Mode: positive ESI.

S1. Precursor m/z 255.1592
83.0857|160 C6H11+
107.0856|150 C8H11+
111.0806|159 C7H11O+
123.1169|153
133.1013|208 C10H13+
135.1170|155
151.1120|390
169.1225|250
173.1326|276 C13H17+ loss of CH6O4
191.1432|313 C13H19O+ loss of CH2O2 + H2O
209.1539|953 C13H21O2+ loss of CH2O2
219.1383|256 C14H19O2+ loss of 2 H2O
237.1488|999 C14H21O3+ loss of H2O
255.1591|250 C14H23O4+ precursor
Result: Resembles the [M+H]+ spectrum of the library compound (CC(C(=O)O)=C1CCC2(C)CCC(O)C(C)C2C1=O, m/z 267.1591); the precursor differs by -C. So [M+H]+ of C14H22O4. The formula is firmer than the structure. Retention 443 s.

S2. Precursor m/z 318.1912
135.1170|54
137.0963|160 C9H13O+
141.0911|41 C8H13O2+
177.1280|42 C12H17O+
183.1016|40 C10H15O3+
195.1383|224 C12H19O2+
213.1490|66 C12H21O3+
241.1438|277 C13H21O4+ loss of C2H7NO2
255.1593|999 C14H23O4+ loss of CH5NO2
301.1646|73 C15H25O6+ loss of NH3
Result: The ion is C15H28NO6+. Retention 445 s.

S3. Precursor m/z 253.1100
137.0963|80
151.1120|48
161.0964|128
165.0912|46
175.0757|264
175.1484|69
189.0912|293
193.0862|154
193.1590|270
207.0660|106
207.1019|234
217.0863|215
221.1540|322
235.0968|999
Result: Not annotated. Retention 445 s.

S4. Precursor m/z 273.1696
107.0855|127 C8H11+
123.1168|112
133.1012|104 C10H13+
151.1118|200
153.0910|128 C9H13O2+
163.1482|97 C12H19+
169.1224|179 C10H17O2+
173.1326|125 C13H17+
191.1431|123 C13H19O+ loss of CH6O4
197.1173|85 C11H17O3+ loss of C3H8O2
209.1537|576 C13H21O2+ loss of CH2O2 + H2O
219.1381|122 C14H19O2+ loss of 3 H2O
237.1486|999 C14H21O3+ loss of 2 H2O
255.1590|111 C14H23O4+ loss of H2O
Result: C14H25O5+; most likely C14H24O5 as [M+H]+. No structure assigned. Retention 450 s.

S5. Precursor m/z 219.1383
107.0859|96 C8H11+
119.0856|114 C9H11+
121.1014|105
131.0856|154 C10H11+ loss of C4H8O2
133.1013|125 C10H13+ loss of C4H6O2
135.0806|231 C9H11O+ loss of C5H8O
145.1014|147 C11H13+ loss of C3H6O2
149.0963|114 C10H13O+ loss of C4H6O
159.1171|88 C12H15+ loss of C2H4O2
173.1327|452 C13H17+ loss of CH2O2
177.1275|93 C12H17O+ loss of C2H2O
191.1433|331 C13H19O+ loss of CO
201.1276|258 C14H17O+ loss of H2O
219.1383|999 C14H19O2+ precursor
Result: The ion is C14H19O2+. Retention 450 s.

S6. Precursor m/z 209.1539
81.0702|222 C6H9+
83.0858|266 C6H11+
84.9599|151
93.0700|241 C7H9+
95.0857|175 C7H11+
107.0857|739 C8H11+
121.1013|440
123.1170|999
135.1170|457
151.1121|289
163.1484|891 C12H19+ loss of CH2O2
173.1328|549 C13H17+ loss of 2 H2O
191.1433|660 C13H19O+ loss of H2O
209.1539|537 C13H21O2+ precursor
Result: The ion is C13H21O2+. Co-elutes with S4, which gives this ion as a fragment: possibly formed in the source. Retention 450 s.

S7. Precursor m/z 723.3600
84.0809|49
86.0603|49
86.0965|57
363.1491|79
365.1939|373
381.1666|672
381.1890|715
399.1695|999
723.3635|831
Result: Not annotated. Retention 452 s.

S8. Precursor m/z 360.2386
113.0598|138 C6H9O2+
151.1119|43
179.1068|45 C11H15O2+
195.1381|184 C12H19O2+
243.1744|48 C17H23O+
261.1850|427 C17H25O2+ loss of CH9NO4
271.1692|80 C18H23O2+ loss of H11NO4
279.1954|180 C17H27O3+ loss of CH7NO3
289.1798|999 C18H25O3+ loss of H9NO3
307.1902|725 C18H27O4+ loss of 2 H2O + NH3
325.2010|230 C18H29O5+ loss of H2O + NH3
Result: The ion is C18H34NO6+. Retention 453 s.

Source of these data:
Source given for the study: environmental samples
MS platform: Q Exactive
Study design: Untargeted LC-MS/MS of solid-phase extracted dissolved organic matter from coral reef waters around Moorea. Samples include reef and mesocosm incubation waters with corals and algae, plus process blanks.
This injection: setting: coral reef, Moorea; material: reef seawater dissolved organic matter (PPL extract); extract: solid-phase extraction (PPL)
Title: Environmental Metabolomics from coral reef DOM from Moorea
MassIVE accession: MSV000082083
